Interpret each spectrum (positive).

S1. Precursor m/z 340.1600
++++ (over 50%): 340.159 [C13H26NO9+ precursor] 322.149 [C13H24NO8+ loss of H2O] 308.133 [C12H22NO8+ loss of CH4O] 146.081 [C6H12NO3+]
+++ (15 to 50%): 304.139 [C13H22NO7+ loss of 2 H2O] 290.123 [C12H20NO7+ loss of CH6O2] 160.096 [C7H14NO3+]
++ (4 to 15%): 322.099 286.128 [C13H20NO6+ loss of 3 H2O] 276.106 [C11H18NO7+ loss of C2H8O2] 272.113 [C12H18NO6+ loss of CH8O3] 264.144 [C11H22NO6+ loss of C2H4O3] 258.097 [C11H16NO6+ loss of C2H10O3] 254.101 [C12H16NO5+ loss of CH10O4] 246.133 [C11H20NO5+ loss of C2H6O4] 240.087 [C11H14NO5+] 222.076 [C11H12NO4+] 220.117 [C9H18NO5+] 188.091 [C8H14NO4+] 142.086 [C7H12NO2+] 132.065 [C5H10NO3+] 104.070 [C4H10NO2+] 101.059 [C5H9O2+] 87.044 [C4H7O2+] 74.059 [C3H8NO+] 60.044 [C2H6NO+]
+ (up to 4%): 194.081 180.066 [C9H10NO3+] 162.076 [C6H12NO4+] 139.039 [C7H7O3+] 128.070 [C6H10NO2+] 114.054 111.044 99.044 96.044 90.055 [C3H8NO2+]
What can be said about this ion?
Likely formula C13H25NO9 ([M+H]+, ion C13H26NO9+). Elutes at 51 s.
Structure candidates for C13H25NO9 [M+H]+, most likely first: Camiglibose, COC1OC(CN2CC(O)C(O)C(O)C2CO)C(O)C(O)C1O, p=0.34; OCC1NC(CC2OC(CO)C(O)C(O)C2O)C(O)C(O)C1O, p=0.05; COC1OC(C)C(NC2OC(CO)C(O)C(O)C2O)C(O)C1O, p=0.04; none of these, p=0.57

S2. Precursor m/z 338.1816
++++ (over 50%): 320.170 [C14H26NO7+ loss of H2O] 306.154 [C13H24NO7+ loss of CH4O]
+++ (15 to 50%): 320.118 288.144 [C13H22NO6+ loss of CH6O2] 160.096 [C7H14NO3+] 144.101 [C7H14NO2+] 130.086 [C6H12NO2+]
++ (4 to 15%): 321.145 321.109 320.079 302.159 [C14H24NO6+ loss of 2 H2O] 293.114 292.122 292.083 274.129 274.107 270.133 [C13H20NO5+ loss of CH8O3] 264.084 262.165 [C12H24NO5+ loss of C2H4O3] 256.118 [C12H18NO5+ loss of C2H10O3] 238.107 [C12H16NO4+] 218.139 [C10H20NO4+] 204.122 [C9H18NO4+] 186.112 [C9H16NO3+] 174.111 [C8H16NO3+] 162.112 [C7H16NO3+] 148.096 [C6H14NO3+] 142.085 [C7H12NO2+] 131.069 [C6H11O3+] 118.086 [C5H12NO2+] 116.070 [C5H10NO2+] 113.059 [C6H9O2+] 112.075 [C6H10NO+] 100.076 [C5H10NO+] 88.075 [C4H10NO+] 87.044 [C4H7O2+]
What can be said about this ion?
Likely formula C14H27NO8 ([M+H]+, ion C14H28NO8+). Elutes at 55 s.

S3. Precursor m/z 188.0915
++++ (over 50%): 188.092 [C8H14NO4+ precursor]
+++ (15 to 50%): 168.056 156.065 [C7H10NO3+ loss of CH4O] 146.081 [C6H12NO3+ loss of C2H2O] 128.070 [C6H10NO2+ loss of C2H4O2]
++ (4 to 15%): 170.081 [C8H12NO3+ loss of H2O] 160.112 160.074 152.071 [C8H10NO2+ loss of 2 H2O] 142.086 [C7H12NO2+ loss of CH2O2] 140.062 132.079 129.054 [C6H9O3+ loss of C2H5NO] 126.055 [C6H8NO2+ loss of C2H6O2] 114.054 [C5H8NO2+ loss of C3H6O2] 111.043 [C6H7O2+ loss of C2H7NO2] 110.060 [C6H8NO+ loss of C2H6O3] 85.028 [C4H5O2+] 84.044 [C4H6NO+]
+ (up to 4%): 185.037 184.080 142.927 124.830 96.043 [C5H6NO+ loss of C3H8O3] 89.011 86.060 [C4H8NO+] 61.948 55.954
What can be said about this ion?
Composition C8H14NO4+; not identified further. Elutes at 57 s.

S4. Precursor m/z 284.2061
++++ (over 50%): 239.148 [C10H23O6+ loss of C2H7N] 133.085 [C6H13O3+]
+++ (15 to 50%): 266.100 89.059 [C4H9O2+]
++ (4 to 15%): 266.176 266.141 248.093 238.145 238.106 224.091 222.113 220.096 195.122 [C8H19O5+ loss of C4H11NO] 177.112 151.096 [C6H15O4+]
+ (up to 4%): 256.097 252.089 224.165 192.102 166.086 152.070 107.070
What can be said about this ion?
Likely formula C12H26O6 ([M+NH4]+, ion C12H30NO6+). Likely class: Organooxygen compounds. Elutes at 134 s.
Structure candidates for C12H26O6 [M+NH4]+, most likely first: 3,6,9,12,15-Pentaoxaheptadecan-1-ol, CCOCCOCCOCCOCCOCCO, p=0.41; none of these, p=0.59

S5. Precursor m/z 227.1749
++++ (over 50%): 227.175 [C12H23N2O2+ precursor]
++ (4 to 15%): 209.164 [C12H21N2O+ loss of H2O]
+ (up to 4%): 210.112 209.095 199.110 199.074 171.080 114.091 [C6H12NO+] 96.080 [C6H10N+]
Identity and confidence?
Likely formula C12H22N2O2 ([M+H]+, ion C12H23N2O2+). Elutes at 140 s.
Structure candidates for C12H22N2O2 [M+H]+, most likely first: 1,8-diazacyclotetradeca-7,14-diene-7,14-diol, OC1=NCCCCCC(O)=NCCCCC1, p=0.11; 1,8-diazacyclotetradecane-2,7-dione, O=C1CCCCC(=O)NCCCCCCN1, p=0.05; none of these, p=0.84

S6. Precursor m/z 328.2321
++++ (over 50%): 283.174 [C12H27O7+ loss of C2H7N] 133.086 [C6H13O3+] 89.059 [C4H9O2+]
+++ (15 to 50%): 310.128 177.112 [C8H17O4+]
++ (4 to 15%): 310.165 310.091 300.127 296.112 292.154 292.116 292.081 282.133 282.095 268.154 268.116 264.121 264.085 254.139 250.108 246.112 239.149 236.091 195.122 [C8H19O5+] 184.133 145.049 [C6H9O4+] 107.070 [C4H11O3+]
+ (up to 4%): 293.102 284.138 278.102 274.107 250.070 238.107 220.096 208.096 151.095
Annotation?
Likely formula C14H30O7 ([M+NH4]+, ion C14H34NO7+). Likely class: Organooxygen compounds. Elutes at 158 s.

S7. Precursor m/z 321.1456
++++ (over 50%): 321.144 [C16H21N2O5+ precursor]
++ (4 to 15%): 303.132 [C16H19N2O4+ loss of H2O] 289.117 [C15H17N2O4+ loss of CH4O] 275.136
+ (up to 4%): 304.117 [C16H18NO5+ loss of NH3] 304.082 303.170 303.097 293.149 [C15H21N2O4+ loss of CO] 293.114 289.153 289.082 279.136 278.139 277.155 277.117 [C14H17N2O4+ loss of C2H4O] 276.122 [C15H18NO4+ loss of CH3NO] 275.101 [C14H15N2O4+ loss of C2H6O] 271.107 [C15H15N2O3+ loss of CH6O2] 262.107 [C14H16NO4+ loss of C2H5NO] 261.124 261.087 [C13H13N2O4+ loss of C3H8O] 260.127 [C15H18NO3+ loss of CH3NO2] 259.143 [C15H19N2O2+ loss of CH2O3] 257.117 249.121 247.113 244.095 [C14H14NO3+ loss of C2H7NO2] 243.113 232.096 [C13H14NO3+ loss of C3H7NO2] 231.114 215.106 [C14H15O2+] 203.105 [C13H15O2+] 201.090 [C13H13O2+] 173.095 [C12H13O+] 124.074 [C7H10NO+]
What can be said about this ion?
Composition C16H21N2O5+; not identified further. Elutes at 192 s.

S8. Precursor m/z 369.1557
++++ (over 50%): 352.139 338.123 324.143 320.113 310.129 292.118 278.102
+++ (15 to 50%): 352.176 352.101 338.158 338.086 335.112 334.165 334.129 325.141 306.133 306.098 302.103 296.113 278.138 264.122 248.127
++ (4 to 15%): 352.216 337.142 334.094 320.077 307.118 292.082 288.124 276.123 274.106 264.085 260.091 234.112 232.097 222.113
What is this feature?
Unassigned. Elutes at 220 s.

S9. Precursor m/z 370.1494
++++ (over 50%): 370.146 [C17H24NO8+ precursor] 352.139 [C17H22NO7+ loss of H2O] 338.123 [C16H20NO7+ loss of CH4O] 320.112 [C16H18NO6+ loss of CH6O2] 310.128 [C15H20NO6+ loss of C2H4O2] 292.117 [C15H18NO5+ loss of C2H6O3] 278.100 [C14H16NO5+ loss of C3H8O3]
+++ (15 to 50%): 352.213 352.175 352.102 338.161 338.086 334.164 334.128 [C17H20NO6+ loss of 2 H2O] 324.142 [C16H22NO6+ loss of CH2O2] 320.149 306.133 [C16H20NO5+ loss of CH2O2 + H2O] 306.098 302.101 [C16H16NO5+ loss of CH8O3] 296.111 [C14H18NO6+ loss of C3H6O2] 292.081 [C14H14NO6+ loss of C3H10O2] 274.108 264.122 [C14H18NO4+] 250.106 [C13H16NO4+] 248.128 [C14H18NO3+] 246.111 [C14H16NO3+]
++ (4 to 15%): 342.137 337.142 320.076 310.090 [C14H16NO7+ loss of C3H8O] 309.113 307.116 [C16H19O6+ loss of CH5NO2] 247.095 [C14H15O4+] 234.112 [C13H16NO3+] 232.095 [C13H14NO3+] 220.096 [C12H14NO3+]
Identity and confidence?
Tentative composition C17H24NO8+. Elutes at 222 s.

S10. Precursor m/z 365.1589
++++ (over 50%): 365.157 [C19H25O7+ precursor]
+++ (15 to 50%): 347.149 333.134 319.153 [C18H23O5+ loss of CH2O2] 315.122 [C18H19O5+ loss of CH6O2] 305.139 301.142 [C18H21O4+ loss of CH2O2 + H2O] 287.127 [C17H19O4+ loss of C2H6O3] 259.132 [C16H19O3+] 245.116 [C15H17O3+]
++ (4 to 15%): 333.097 329.138 [C19H21O5+ loss of 2 H2O] 305.103 301.107 291.123 287.091 [C16H15O5+ loss of C3H10O2] 273.147 [C17H21O3+ loss of C2H4O4] 273.111 [C16H17O4+ loss of C3H8O3] 269.117 [C17H17O3+ loss of C2H8O4] 259.095 [C15H15O4+] 255.101 [C16H15O3+] 245.080 [C14H13O4+] 243.138 [C16H19O2+] 241.122 [C16H17O2+] 231.136 [C15H19O2+] 231.101 [C14H15O3+] 229.121 [C15H17O2+] 227.106 [C15H15O2+] 217.121 [C14H17O2+] 217.086 [C13H13O3+] 213.090 [C14H13O2+] 205.085 [C12H13O3+] 203.106 [C13H15O2+] 201.090 [C13H13O2+] 199.112 [C14H15O+] 189.091 [C12H13O2+]
Which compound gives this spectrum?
Likely formula C19H24O7 ([M+H]+, ion C19H25O7+). Elutes at 341 s.

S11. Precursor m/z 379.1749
++++ (over 50%): 379.173 [C20H27O7+ precursor]
+++ (15 to 50%): 361.165 [C20H25O6+ loss of H2O] 347.149 333.169 [C19H25O5+ loss of CH2O2] 329.138 [C19H21O5+ loss of CH6O2] 319.154 [C18H23O5+ loss of C2H4O2] 305.139 301.142 [C18H21O4+ loss of C2H6O3] 287.127 [C17H19O4+ loss of C3H8O3] 283.132 [C18H19O3+ loss of C2H8O4] 273.147 [C17H21O3+] 273.112 [C16H17O4+] 269.116 [C17H17O3+] 259.132 [C16H19O3+] 259.095 [C15H15O4+] 245.116 [C15H17O3+] 241.121 [C16H17O2+]
++ (4 to 15%): 347.112 343.154 319.120 315.158 [C19H23O4+ loss of CH2O2 + H2O] 315.122 [C18H19O5+ loss of C2H8O2] 301.107 [C17H17O5+ loss of C3H10O2] 287.166 287.090 255.137 [C17H19O2+] 241.086 231.137 [C15H19O2+] 231.101 [C14H15O3+] 227.107 217.121 [C14H17O2+] 215.106 [C14H15O2+] 213.091 [C14H13O2+] 203.106 [C13H15O2+] 201.090 [C13H13O2+] 187.110 [C13H15O+]
What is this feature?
Likely formula C20H26O7 ([M+H]+, ion C20H27O7+). Elutes at 385 s.

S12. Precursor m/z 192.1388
++++ (over 50%): 192.138 [C12H18NO+ precursor]
+++ (15 to 50%): 119.049 [C8H7O+ loss of C4H11N]
+ (up to 4%): 100.075 [C5H10NO+ loss of C7H8]
Best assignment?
Composition C12H18NO+; not identified further. Likely class: Benzene and substituted derivatives. Elutes at 418 s.

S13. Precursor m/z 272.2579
++++ (over 50%): 272.258 [C16H34NO2+ precursor]
++ (4 to 15%): 100.075 [C5H10NO+]
+ (up to 4%): 254.247 [C16H32NO+ loss of H2O] 104.070 [C4H10NO2+]
Identity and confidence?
Likely formula C16H33NO2 ([M+H]+, ion C16H34NO2+). Elutes at 476 s.
Structure candidates for C16H33NO2 [M+H]+, most likely first: 4-dodecyl-4-oxidomorpholin-4-ium, CCCCCCCCCCCC[N+]1([O-])CCOCC1, p=0.23; none of these, p=0.77

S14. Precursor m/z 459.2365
++++ (over 50%): 441.227 [C26H33O6+ loss of H2O] 427.212 427.175 415.247 [C25H35O5+ loss of CO2] 399.216 [C24H31O5+ loss of C2H4O2] 385.201 381.207 367.191 357.171 349.179 [C23H25O3+] 321.185 293.154
+++ (15 to 50%): 423.216 [C26H31O5+ loss of 2 H2O] 415.209 [C24H31O6+ loss of C2H4O] 367.154 353.211 [C23H29O3+] 353.175 339.196 339.159 [C21H23O4+] 335.165 329.174 [C20H25O4+] 325.180 323.163 [C21H23O3+] 321.149 311.164 [C20H23O3+] 271.132 [C17H19O3+] 269.153 [C18H21O2+] 257.153 [C17H21O2+] 255.137 [C17H19O2+] 229.122 187.110 [C13H15O+] 179.106 [C11H15O2+] 135.080 [C9H11O+] 123.080 [C8H11O+] 121.101 [C9H13+] 119.085 [C9H11+]
What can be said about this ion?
Composition C26H35O7+; not identified further. Elutes at 540 s.

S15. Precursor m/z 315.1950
++++ (over 50%): 315.195 [C20H27O3+ precursor]
+++ (15 to 50%): 255.137 [C17H19O2+ loss of C3H8O] 187.111 [C13H15O+]
++ (4 to 15%): 297.184 [C20H25O2+ loss of H2O] 297.147 287.199 [C19H27O2+ loss of CO] 287.164 [C18H23O3+ loss of C2H4] 283.167 283.132 269.189 [C19H25O+ loss of CH2O2] 269.153 [C18H21O2+ loss of C2H6O] 259.132 [C16H19O3+ loss of C4H8] 255.174 [C18H23O+ loss of C2H4O2] 255.102 241.158 [C17H21O+ loss of C3H6O2] 241.122 [C16H17O2+ loss of C4H10O] 227.142 [C16H19O+ loss of C4H8O2] 227.105 [C15H15O2+ loss of C5H12O] 213.128 199.110 [C14H15O+] 197.132 [C15H17+] 171.116 [C13H15+] 145.100 [C11H13+]
+ (up to 4%): 283.096 273.185 [C18H25O2+ loss of C2H2O] 273.148 [C17H21O3+ loss of C3H6] 269.115 265.121 245.152 [C16H21O2+ loss of C4H6O] 237.162 [C18H21+ loss of C2H6O3] 223.147 [C17H19+ loss of C3H8O3] 213.162 213.090 [C14H13O2+] 199.147 [C15H19+] 185.130 119.084 [C9H11+]
Best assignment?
Composition C20H27O3+; not identified further. Elutes at 556 s.

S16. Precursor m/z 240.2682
++++ (over 50%): 240.268 [C16H34N+ precursor]
+ (up to 4%): 225.090 198.158 58.065 [C3H8N+]
What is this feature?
Composition C16H34N+; not identified further. Elutes at 559 s.

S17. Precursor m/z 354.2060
++++ (over 50%): 354.206 [C22H28NO3+ precursor] 336.195 [C22H26NO2+ loss of H2O]
+ (up to 4%): 308.200 [C21H26NO+ loss of CH2O2] 294.150 266.117 [C17H16NO2+ loss of C5H12O] 254.117 253.109 252.102 [C16H14NO2+] 166.049
Best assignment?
Composition C22H28NO3+; not identified further. Elutes at 560 s.

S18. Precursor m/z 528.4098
++++ (over 50%): 133.086 [C6H13O3+] 89.059 [C4H9O2+]
+++ (15 to 50%): 177.112 85.101 [C6H13+] 71.086 [C5H11+]
++ (4 to 15%): 357.843 290.210 [C18H28NO2+] 200.788 167.153 160.904 117.090 [C6H13O2+] 115.034 110.101 98.882 81.909 70.026
Best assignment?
Likely formula C26H54O9 ([M+NH4]+, ion C26H58NO9+). Likely class: Organooxygen compounds. Elutes at 568 s.
Structure candidates for C26H54O9 [M+NH4]+, most likely first: CCCCCCCCCCOCCOCCOCCOCCOCCOCCOCCOCCO, p=0.47; CC(C)CCCCCCCOCCOCCOCCOCCOCCOCCOCCOCCO, p=0.08; CCCCCC(CCC)COCCOCCOCCOCCOCCOCCOCCOCCO, p=0.04; none of these, p=0.41

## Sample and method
Source given for the study: environmental samples
Acquired on: Q Exactive
Sample: setting: Eastern Tropical North Pacific, deep water (>500 m); material: deep seawater dissolved organic matter
Project: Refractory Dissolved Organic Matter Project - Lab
